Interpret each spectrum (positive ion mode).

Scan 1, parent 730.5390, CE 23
# strong, >50%
184.074 [C5H15NO4P+]
# medium, 10-50%
135.137,184.064,214.940,262.778,294.362
Result: Fragments are those of a phosphatidylcholine. Mass fits PC 32:2, C40H76NO8P, as [M+H]+. Sum composition; the individual chains are not resolved. Eluted at 28.0 min.

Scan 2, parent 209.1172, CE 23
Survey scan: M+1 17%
# strong, >50%
135.080 [C9H11O+],209.117 [precursor]
# weak, <10%
96.907,120.939,123.960,203.071
Result: The ion is C12H17O3+. Estimated probability 0.98. Eluted at 28.0 min.

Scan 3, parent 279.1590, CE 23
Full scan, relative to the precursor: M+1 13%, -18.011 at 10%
# strong, >50%
149.023 [C8H5O3+]
# medium, 10-50%
167.034 [C8H7O4+]
# weak, <10%
70.964,71.930,103.037,198.813
Result: Ion C16H23O4+, likely [M+H]+ of C16H22O4; structure open. Estimated probability 0.96. Eluted at 27.6 min.
Ranked candidates for C16H22O4 [M+H]+: Octyl hydrogen phthalate, CCCCCCCCOC(=O)c1ccccc1C(=O)O 30%; Diisobutyl phthalate, CC(C)COC(=O)c1ccccc1C(=O)OCC(C)C 4%; Dibutyl phthalate, CCCCOC(=O)c1ccccc1C(=O)OCCCC 4%; other 62%

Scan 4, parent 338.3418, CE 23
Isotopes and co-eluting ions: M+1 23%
# strong, >50%
338.342 [precursor]
# medium, 10-50%
321.315 [C22H41O+]
# weak, <10%
57.070 [C4H9+],69.070 [C5H9+],81.070 [C6H9+],83.085 [C6H11+],85.101 [C6H13+],95.086 [C7H11+],97.101 [C7H13+],100.076 [C5H10NO+],107.085 [C8H11+],109.101 [C8H13+],111.080 [C7H11O+],111.117 [C8H15+],114.091 [C6H12NO+],123.117 [C9H15+],142.122 [C8H16NO+],149.133 [C11H17+],156.138 [C9H18NO+],163.148 [C12H19+],170.154 [C10H20NO+],184.170 [C11H22NO+],198.185 [C12H24NO+],219.211,240.232 [C15H30NO+],254.248 [C16H32NO+],282.279 [C18H36NO+],303.304 [C22H39+]
Result: Ion C22H44NO+, likely [M+H]+ of C22H43NO; structure open. Likely class: Fatty Acyls. Estimated probability 0.97. Eluted at 27.7 min.

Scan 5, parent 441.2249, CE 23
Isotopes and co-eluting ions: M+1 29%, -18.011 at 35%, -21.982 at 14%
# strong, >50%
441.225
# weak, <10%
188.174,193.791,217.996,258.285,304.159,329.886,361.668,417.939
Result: Not annotated. Eluted at 28.8 min.

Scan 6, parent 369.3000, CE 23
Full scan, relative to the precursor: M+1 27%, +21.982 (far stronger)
# strong, >50%
369.300 [precursor]
# medium, 10-50%
57.070 [C4H9+],127.112 [C8H15O+]
# weak, <10%
81.070 [C6H9+],117.048,280.352,327.077
Result: The ion is C22H41O4+. Likely class: Fatty Acyls. May be an in-source fragment. Estimated probability 1.00. Eluted at 27.6 min.

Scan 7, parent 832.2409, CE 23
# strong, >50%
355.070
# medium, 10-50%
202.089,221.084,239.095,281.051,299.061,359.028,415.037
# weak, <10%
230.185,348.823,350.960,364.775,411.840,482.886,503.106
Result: No confident match or formula. Eluted at 27.6 min.

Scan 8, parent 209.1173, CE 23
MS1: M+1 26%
# strong, >50%
135.080 [C9H11O+],209.117 [precursor]
# weak, <10%
97.993,199.881
Result: The ion is C12H17O3+. Estimated probability 0.94. Eluted at 28.9 min.

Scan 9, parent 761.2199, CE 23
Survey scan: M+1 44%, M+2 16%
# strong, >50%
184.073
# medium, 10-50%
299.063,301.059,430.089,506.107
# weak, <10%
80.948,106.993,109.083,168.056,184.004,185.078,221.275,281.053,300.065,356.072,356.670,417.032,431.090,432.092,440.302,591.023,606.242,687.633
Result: No confident match or formula. Eluted at 27.7 min.

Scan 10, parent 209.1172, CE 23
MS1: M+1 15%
# strong, >50%
135.080 [C9H11O+],209.117 [precursor]
# weak, <10%
67.944,150.809,192.928
Result: The ion is C12H17O3+. Estimated probability 0.98. Eluted at 27.8 min.

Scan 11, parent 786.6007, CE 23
# strong, >50%
184.073 [C5H15NO4P+]
# medium, 10-50%
96.922,108.009,155.001,246.173,262.710,402.350,526.276,542.753,542.844,674.193,771.500,786.607 [precursor]
Result: Lipid: PC 36:2 (C44H84NO8P, [M+H]+). Sum composition; the individual chains are not resolved. Eluted at 28.0 min.

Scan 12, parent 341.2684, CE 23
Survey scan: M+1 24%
# strong, >50%
341.269 [precursor]
# medium, 10-50%
99.080 [C6H11O+],127.112 [C8H15O+]
# weak, <10%
57.070 [C4H9+],60.077,71.085 [C5H11+],81.070 [C6H9+],88.941,170.076,173.096 [C12H13O+],173.963,260.762
Result: The ion is C20H37O4+. Estimated probability 0.98. Eluted at 27.9 min.

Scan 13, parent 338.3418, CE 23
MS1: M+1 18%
# strong, >50%
338.342 [precursor]
# medium, 10-50%
321.315 [C22H41O+]
# weak, <10%
57.070 [C4H9+],69.070 [C5H9+],71.085 [C5H11+],81.070 [C6H9+],83.086 [C6H11+],95.085 [C7H11+],97.101 [C7H13+],109.101 [C8H13+],111.117 [C8H15+],114.091 [C6H12NO+],121.101 [C9H13+],123.117 [C9H15+],125.132 [C9H17+],128.107 [C7H14NO+],135.117 [C10H15+],142.122 [C8H16NO+],149.132 [C11H17+],156.138 [C9H18NO+],163.148 [C12H19+],184.170 [C11H22NO+],198.185 [C12H24NO+],212.201 [C13H26NO+],226.216 [C14H28NO+],240.232 [C15H30NO+],268.264 [C17H34NO+],303.305 [C22H39+]
Result: The ion is C22H44NO+. Likely class: Fatty Acyls. Estimated probability 1.00. Eluted at 27.5 min.

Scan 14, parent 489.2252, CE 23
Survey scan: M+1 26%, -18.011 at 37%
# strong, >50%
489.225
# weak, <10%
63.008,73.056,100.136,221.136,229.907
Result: No confident match or formula. Eluted at 28.3 min.

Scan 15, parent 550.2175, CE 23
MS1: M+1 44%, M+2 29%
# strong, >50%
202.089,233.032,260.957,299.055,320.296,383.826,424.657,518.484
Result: Unknown. Eluted at 28.2 min.

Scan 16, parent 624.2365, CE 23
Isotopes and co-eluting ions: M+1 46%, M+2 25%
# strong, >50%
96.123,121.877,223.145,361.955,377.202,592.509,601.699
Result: Unassigned. Eluted at 28.6 min.

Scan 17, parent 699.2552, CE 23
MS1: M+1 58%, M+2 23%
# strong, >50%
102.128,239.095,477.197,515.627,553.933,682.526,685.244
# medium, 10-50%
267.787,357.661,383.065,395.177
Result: Unknown. Eluted at 27.4 min.

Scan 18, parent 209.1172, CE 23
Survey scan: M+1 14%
# strong, >50%
135.080 [C9H11O+],209.117 [precursor]
# weak, <10%
51.015,55.018,84.977,149.023,182.070
Result: The ion is C12H17O3+. Estimated probability 0.96. Eluted at 27.6 min.

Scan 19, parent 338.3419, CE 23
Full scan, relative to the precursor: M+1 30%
# strong, >50%
338.342 [precursor]
# medium, 10-50%
303.305 [C22H39+],321.315 [C22H41O+]
# weak, <10%
81.036,96.854,97.101 [C7H13+],196.030,202.089
Result: The ion is C22H44NO+. Estimated probability 1.00. Eluted at 27.9 min.

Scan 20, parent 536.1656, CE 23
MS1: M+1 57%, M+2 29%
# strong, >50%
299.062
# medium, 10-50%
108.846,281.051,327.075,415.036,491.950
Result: Not annotated. Eluted at 28.4 min.

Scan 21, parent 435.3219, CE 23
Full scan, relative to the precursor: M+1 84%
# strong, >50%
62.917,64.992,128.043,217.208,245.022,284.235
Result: Not annotated. Eluted at 27.3 min.

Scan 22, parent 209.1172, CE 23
# strong, >50%
135.080 [C9H11O+],209.117 [precursor]
# medium, 10-50%
202.089
# weak, <10%
71.985
Result: The ion is C12H17O3+. Estimated probability 0.98. Eluted at 28.7 min.

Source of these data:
Source: Homo sapiens
MS platform: Thermo Orbitrap Exploris 240
Material: cultured fibroblast cells
Time: 72 hours post infection
Strain: HFF-hTERT fibroblasts
Treatment: mock infection
Sample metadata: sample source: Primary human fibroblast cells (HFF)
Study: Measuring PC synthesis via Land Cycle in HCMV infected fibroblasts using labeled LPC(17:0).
